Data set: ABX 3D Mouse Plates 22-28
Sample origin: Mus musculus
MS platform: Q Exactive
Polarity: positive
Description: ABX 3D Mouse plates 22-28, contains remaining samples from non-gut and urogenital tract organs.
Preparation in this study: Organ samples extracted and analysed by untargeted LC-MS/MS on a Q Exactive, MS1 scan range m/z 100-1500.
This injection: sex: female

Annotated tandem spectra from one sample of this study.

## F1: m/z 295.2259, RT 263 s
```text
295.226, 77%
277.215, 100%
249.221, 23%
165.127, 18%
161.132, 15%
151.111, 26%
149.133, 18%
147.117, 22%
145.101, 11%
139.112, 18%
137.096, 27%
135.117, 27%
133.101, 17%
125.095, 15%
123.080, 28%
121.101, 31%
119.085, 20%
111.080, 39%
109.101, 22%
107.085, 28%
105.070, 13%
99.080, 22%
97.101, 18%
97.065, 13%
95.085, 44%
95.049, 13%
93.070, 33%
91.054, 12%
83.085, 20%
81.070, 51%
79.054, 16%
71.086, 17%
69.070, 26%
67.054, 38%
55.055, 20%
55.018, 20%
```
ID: Ion formula C18H31O3+; adduct and structure open.

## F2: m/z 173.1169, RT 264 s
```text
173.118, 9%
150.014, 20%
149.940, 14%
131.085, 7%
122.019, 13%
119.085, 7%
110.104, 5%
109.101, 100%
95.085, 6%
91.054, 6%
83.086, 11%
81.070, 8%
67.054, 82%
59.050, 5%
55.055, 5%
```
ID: C9H17O3+; most likely C9H16O3 as [M+H]+. No structure assigned.
Structure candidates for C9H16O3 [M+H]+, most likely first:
FA 9:1+1O, O=CCCCCCCCC(=O)O: 11%
not listed: 89%

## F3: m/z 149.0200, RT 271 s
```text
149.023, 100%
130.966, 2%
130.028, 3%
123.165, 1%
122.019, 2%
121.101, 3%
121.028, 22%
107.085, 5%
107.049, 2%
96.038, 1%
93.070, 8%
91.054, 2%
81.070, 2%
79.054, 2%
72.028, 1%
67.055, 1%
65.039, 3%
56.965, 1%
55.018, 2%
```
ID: Ion formula C8H5O3+; adduct and structure open.

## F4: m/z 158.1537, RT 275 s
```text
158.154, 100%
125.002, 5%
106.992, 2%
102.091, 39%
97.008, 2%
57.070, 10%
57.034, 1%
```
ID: C9H20NO+; most likely C9H19NO as [M+H]+. No structure assigned.

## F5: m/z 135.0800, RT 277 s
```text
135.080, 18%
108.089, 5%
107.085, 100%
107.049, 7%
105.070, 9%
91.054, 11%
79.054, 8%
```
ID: C9H11O+; most likely C9H10O as [M+H]+. No structure assigned. Class: Benzene and substituted derivatives.
Structure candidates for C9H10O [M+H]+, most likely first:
3,4-Dimethylbenzaldehyde, Cc1ccc(C=O)cc1C: 15%
2,4-Dimethylbenzaldehyde, Cc1ccc(C=O)c(C)c1: 7%
3,5-Dimethylbenzaldehyde, Cc1cc(C)cc(C=O)c1: 4%
not listed: 74%

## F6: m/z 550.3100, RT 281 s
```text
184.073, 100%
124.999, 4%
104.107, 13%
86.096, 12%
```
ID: Ion formula C26H49NO9P+; adduct and structure open. Class: Glycerophospholipids.

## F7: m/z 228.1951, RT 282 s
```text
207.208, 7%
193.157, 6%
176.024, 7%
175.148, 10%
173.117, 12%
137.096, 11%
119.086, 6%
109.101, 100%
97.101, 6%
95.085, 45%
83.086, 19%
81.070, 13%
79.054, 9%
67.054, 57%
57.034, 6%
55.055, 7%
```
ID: Ion formula C13H26NO2+; adduct and structure open.

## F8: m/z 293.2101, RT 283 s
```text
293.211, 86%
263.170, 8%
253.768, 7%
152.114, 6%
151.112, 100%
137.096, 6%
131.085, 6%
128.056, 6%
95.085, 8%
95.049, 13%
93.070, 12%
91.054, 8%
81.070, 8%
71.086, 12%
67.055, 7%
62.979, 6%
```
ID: Ion formula C18H29O3+; adduct and structure open.
Structure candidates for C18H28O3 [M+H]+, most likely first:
CCCCCc1ccc(C=CCCCCCCC(=O)O)o1 (in silico): 12%
not listed: 88%

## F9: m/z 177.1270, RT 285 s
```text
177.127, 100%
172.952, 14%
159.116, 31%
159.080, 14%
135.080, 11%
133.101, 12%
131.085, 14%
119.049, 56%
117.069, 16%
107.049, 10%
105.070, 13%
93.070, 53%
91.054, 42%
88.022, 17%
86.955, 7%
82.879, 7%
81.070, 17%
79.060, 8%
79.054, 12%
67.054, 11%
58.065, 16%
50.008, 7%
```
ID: Ion formula C12H17O+; adduct and structure open.

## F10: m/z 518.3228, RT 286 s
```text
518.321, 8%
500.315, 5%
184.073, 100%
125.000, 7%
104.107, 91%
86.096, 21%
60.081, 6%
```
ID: [M+H]+ of LPC 18:3, C26H48NO7P (rule-based lipid annotation). The chain is known only by its carbons and double bonds.

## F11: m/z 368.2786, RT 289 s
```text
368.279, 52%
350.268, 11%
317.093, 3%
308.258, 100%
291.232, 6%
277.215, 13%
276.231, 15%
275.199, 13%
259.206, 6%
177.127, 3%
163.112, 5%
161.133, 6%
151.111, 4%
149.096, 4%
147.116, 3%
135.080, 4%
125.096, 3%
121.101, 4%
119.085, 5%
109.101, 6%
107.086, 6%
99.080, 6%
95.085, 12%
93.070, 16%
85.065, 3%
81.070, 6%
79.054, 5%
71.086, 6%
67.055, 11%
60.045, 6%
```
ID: Ion formula C21H38NO4+; adduct and structure open.

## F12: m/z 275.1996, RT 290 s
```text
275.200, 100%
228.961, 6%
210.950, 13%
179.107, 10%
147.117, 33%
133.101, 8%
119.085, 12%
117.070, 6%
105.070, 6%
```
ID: Ion formula C18H27O2+; adduct and structure open.

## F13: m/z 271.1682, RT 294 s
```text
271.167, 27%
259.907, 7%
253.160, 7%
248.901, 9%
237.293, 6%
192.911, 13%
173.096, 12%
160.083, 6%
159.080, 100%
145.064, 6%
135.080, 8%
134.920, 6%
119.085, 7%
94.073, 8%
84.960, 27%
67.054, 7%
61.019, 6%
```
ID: Ion formula C18H23O2+; adduct and structure open. Class: Steroids and steroid derivatives.
Structure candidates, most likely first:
Estrone, CC12CCC3c4ccc(O)cc4CCC3C1CCC2=O as [M+H]+: 27%
CC12CCC3c4ccc(O)cc4CCC3C1CC1OC12 as [M+H]+: 10%
Estriol, CC12CCC3c4ccc(O)cc4CCC3C1CC(O)C2O as [M+H-H2O]+: 5%
COc1ccc2c(c1)CCC1C2CCC2(C)C(O)OCC12 as [M+H-H2O]+: 4%
not listed: 54%

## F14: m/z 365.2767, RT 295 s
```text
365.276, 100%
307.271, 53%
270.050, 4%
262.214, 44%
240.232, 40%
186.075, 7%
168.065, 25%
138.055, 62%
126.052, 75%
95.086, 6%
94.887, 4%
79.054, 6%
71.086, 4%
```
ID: Lauramidopropyl betaine, CCCCCCCCCCCC(=O)NCCC[N+](C)(C)CC(=O)[O-] or a close isomer (C19H38N2O3, [M+Na]+). Class: Carboxylic acids and derivatives.
Structure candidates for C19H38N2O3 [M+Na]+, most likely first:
Lauramidopropyl betaine, CCCCCCCCCCCC(=O)NCCC[N+](C)(C)CC(=O)[O-]: 97%
not listed: 3%

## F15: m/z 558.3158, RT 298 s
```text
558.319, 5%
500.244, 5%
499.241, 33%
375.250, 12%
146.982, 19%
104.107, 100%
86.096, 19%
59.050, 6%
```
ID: C26H50NNaO8P+; most likely C26H50NO8P as [M+Na]+. No structure assigned. Class: Glycerophospholipids.

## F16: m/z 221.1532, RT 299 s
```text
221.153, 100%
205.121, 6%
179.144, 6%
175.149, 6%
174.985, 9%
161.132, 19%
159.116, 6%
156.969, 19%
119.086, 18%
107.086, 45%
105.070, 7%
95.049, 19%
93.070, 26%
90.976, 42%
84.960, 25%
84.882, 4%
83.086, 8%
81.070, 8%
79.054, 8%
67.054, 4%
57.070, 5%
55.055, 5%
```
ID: Ion formula C14H21O2+; adduct and structure open.

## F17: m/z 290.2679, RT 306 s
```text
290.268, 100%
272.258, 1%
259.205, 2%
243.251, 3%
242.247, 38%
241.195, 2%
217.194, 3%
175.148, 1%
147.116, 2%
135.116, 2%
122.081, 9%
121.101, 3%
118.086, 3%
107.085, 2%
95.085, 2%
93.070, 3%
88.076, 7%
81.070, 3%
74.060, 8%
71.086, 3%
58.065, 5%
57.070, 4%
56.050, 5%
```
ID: Ion formula C16H36NO3+; adduct and structure open. Class: Organonitrogen compounds.

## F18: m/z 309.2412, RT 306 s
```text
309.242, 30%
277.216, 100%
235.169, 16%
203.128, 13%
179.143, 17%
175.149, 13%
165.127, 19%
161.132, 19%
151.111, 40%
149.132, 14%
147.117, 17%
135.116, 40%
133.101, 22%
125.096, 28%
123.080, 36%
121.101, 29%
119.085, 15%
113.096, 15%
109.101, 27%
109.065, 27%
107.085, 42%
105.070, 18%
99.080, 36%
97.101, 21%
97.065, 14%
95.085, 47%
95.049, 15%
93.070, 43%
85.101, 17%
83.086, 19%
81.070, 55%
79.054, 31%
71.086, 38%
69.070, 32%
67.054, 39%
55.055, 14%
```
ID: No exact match. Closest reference: FA 18:3;O ([M+H]+ 295.2268), shifted by +14.0157 (+CH2). Likely C19H32O3, observed as [M+H]+. Probably one more CH2 (methylated form or homolog); the site is not known. The formula is firmer than the structure.
